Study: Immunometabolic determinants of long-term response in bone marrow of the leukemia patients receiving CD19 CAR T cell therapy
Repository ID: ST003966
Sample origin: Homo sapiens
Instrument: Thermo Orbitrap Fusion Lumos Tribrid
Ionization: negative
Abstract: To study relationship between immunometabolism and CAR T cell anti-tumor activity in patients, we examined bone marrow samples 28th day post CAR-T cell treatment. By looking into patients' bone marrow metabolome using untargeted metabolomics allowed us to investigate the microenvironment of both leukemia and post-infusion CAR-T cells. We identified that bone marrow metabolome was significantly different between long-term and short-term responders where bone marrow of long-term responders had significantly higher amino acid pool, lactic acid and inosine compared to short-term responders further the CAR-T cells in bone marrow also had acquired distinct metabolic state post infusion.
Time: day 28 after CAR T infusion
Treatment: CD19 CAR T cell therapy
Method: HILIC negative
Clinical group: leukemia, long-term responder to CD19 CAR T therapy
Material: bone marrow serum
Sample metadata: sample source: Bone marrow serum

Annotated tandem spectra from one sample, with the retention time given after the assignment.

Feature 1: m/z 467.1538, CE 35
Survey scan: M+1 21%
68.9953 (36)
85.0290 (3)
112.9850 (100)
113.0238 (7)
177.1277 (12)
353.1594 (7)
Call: C20H26F3O9-; most likely C18H26O7 as [M+CF3COO]-. No structure assigned. Class: Organooxygen compounds. Another ion of the same compound would help confirm this. Eluted at 5.2 min.
Fragment ions: 177.1277 C12H17O-; 113.0238 C5H5O3-; 112.9850 C2F3O2-; 68.9953 CF3-

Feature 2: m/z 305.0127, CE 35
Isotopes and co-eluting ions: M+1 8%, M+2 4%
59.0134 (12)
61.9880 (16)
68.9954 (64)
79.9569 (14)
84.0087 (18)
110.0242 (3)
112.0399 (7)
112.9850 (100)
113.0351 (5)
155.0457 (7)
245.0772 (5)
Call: Ion formula C8H8F3O9-; adduct and structure open. Another ion of the same compound would help confirm this. Eluted at 4.3 min.
Fragment ions: 112.9850 C2F3O2-; 68.9954 CF3-; 59.0134 C2H3O2-

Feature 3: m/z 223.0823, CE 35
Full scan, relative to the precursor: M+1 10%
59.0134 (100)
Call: C8H15O7-; most likely C6H12O5 as [M+CH3COO]-. No structure assigned. Another ion of the same compound would help confirm this. Eluted at 5.3 min.
Fragment ions: 59.0134 C2H3O2-

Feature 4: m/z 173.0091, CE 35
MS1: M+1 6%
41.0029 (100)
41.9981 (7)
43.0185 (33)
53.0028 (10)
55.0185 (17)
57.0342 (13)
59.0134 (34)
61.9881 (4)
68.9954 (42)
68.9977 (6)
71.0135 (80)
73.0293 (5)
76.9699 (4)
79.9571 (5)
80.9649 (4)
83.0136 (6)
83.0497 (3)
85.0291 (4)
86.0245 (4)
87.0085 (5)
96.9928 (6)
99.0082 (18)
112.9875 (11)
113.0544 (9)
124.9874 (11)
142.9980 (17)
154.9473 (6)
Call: Ion formula C6H5O6-; adduct and structure open. Eluted at 4.3 min.
Fragment ions: 142.9980 C5H3O5- loss of CH2O; 112.9875 C4HO4- loss of C2H4O2; 99.0082 C4H3O3- loss of C2H2O3; 96.9928 C4HO3- loss of C2H4O3; 87.0085 C3H3O3- loss of C3H2O3; 83.0136 C4H3O2- loss of C2H2O4; 73.0293 C3H5O2- loss of C3O4; 71.0135 C3H3O2-; 68.9977 C3HO2-; 59.0134 C2H3O2-; 57.0342 C3H5O-; 55.0185 C3H3O-; 53.0028 C3HO-; 43.0185 C2H3O-; 41.0029 C2HO-

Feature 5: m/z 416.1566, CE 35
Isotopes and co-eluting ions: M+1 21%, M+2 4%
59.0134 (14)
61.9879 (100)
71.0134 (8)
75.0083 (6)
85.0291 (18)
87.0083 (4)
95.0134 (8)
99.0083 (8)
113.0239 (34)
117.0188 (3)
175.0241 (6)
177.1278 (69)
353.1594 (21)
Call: Tentative composition C18H26NO10-. Eluted at 5.3 min.
Fragment ions: 177.1278 C12H17O-; 175.0241 C6H7O6-; 113.0239 C5H5O3-; 99.0083 C4H3O3-; 95.0134 C5H3O2-; 85.0291 C4H5O2-; 75.0083 C2H3O3-; 71.0134 C3H3O2-; 59.0134 C2H3O2-

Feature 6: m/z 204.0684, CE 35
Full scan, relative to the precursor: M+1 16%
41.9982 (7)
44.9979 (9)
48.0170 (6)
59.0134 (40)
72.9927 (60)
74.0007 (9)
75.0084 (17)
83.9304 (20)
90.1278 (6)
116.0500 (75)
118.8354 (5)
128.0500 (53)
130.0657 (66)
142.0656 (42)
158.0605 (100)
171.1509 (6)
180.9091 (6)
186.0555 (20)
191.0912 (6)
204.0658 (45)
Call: Ion formula C11H10NO3-; adduct and structure open. Eluted at 4.5 min.
Fragment ions: 204.0658 C11H10NO3- (precursor); 186.0555 C11H8NO2- loss of H2O; 158.0605 C10H8NO- loss of CH2O2; 142.0656 C10H8N- loss of CH2O3; 130.0657 C9H8N- loss of C2H2O3; 128.0500 C9H6N- loss of C2H4O3; 116.0500 C8H6N- loss of C3H4O3; 75.0084 C2H3O3-; 72.9927 C2HO3-; 59.0134 C2H3O2-; 44.9979 CHO2-; 41.9982 CNO-

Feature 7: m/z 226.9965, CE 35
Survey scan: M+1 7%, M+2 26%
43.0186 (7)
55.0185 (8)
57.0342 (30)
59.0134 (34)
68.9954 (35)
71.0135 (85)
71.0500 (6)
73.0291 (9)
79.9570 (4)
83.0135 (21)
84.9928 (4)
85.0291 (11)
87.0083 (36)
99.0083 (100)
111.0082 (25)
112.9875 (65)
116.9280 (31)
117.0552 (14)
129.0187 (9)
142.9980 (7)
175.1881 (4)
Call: C6H8ClO7-; most likely C6H8O7 as [M+Cl]-. No structure assigned. Another ion of the same compound would help confirm this. Eluted at 4.3 min.
Fragment ions: 142.9980 C5H3O5- loss of CH5ClO2; 129.0187 C5H5O4- loss of CH3ClO3; 112.9875 C4HO4-; 111.0082 C5H3O3-; 99.0083 C4H3O3-; 87.0083 C3H3O3-; 85.0291 C4H5O2-; 84.9928 C3HO3-; 83.0135 C4H3O2-; 73.0291 C3H5O2-; 71.0500 C4H7O-; 71.0135 C3H3O2-; 59.0134 C2H3O2-; 57.0342 C3H5O-; 55.0185 C3H3O-; 43.0186 C2H3O-

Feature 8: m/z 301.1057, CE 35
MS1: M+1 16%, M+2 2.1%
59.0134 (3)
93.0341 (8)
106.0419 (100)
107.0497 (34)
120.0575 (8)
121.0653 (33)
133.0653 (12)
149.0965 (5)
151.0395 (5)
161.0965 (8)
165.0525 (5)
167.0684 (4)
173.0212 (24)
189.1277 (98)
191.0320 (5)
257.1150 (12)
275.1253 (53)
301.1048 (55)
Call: C15H18NaO5-; most likely C15H20O5 as [M+Na-2H]-. No structure assigned. Class: Benzene and substituted derivatives. Another ion of the same compound would help confirm this. Eluted at 3.8 min.
Fragment ions: 301.1048 C15H18NaO5- (precursor); 257.1150 C14H18NaO3- loss of CO2; 191.0320 C8H8NaO4-; 189.1277 C13H17O-; 173.0212 C8H6NaO3-; 165.0525 C7H10NaO3-; 161.0965 C11H13O-; 151.0395 C8H7O3-; 149.0965 C10H13O-; 133.0653 C9H9O-; 121.0653 C8H9O-; 107.0497 C7H7O-; 106.0419 C7H6O-•; 93.0341 C6H5O-
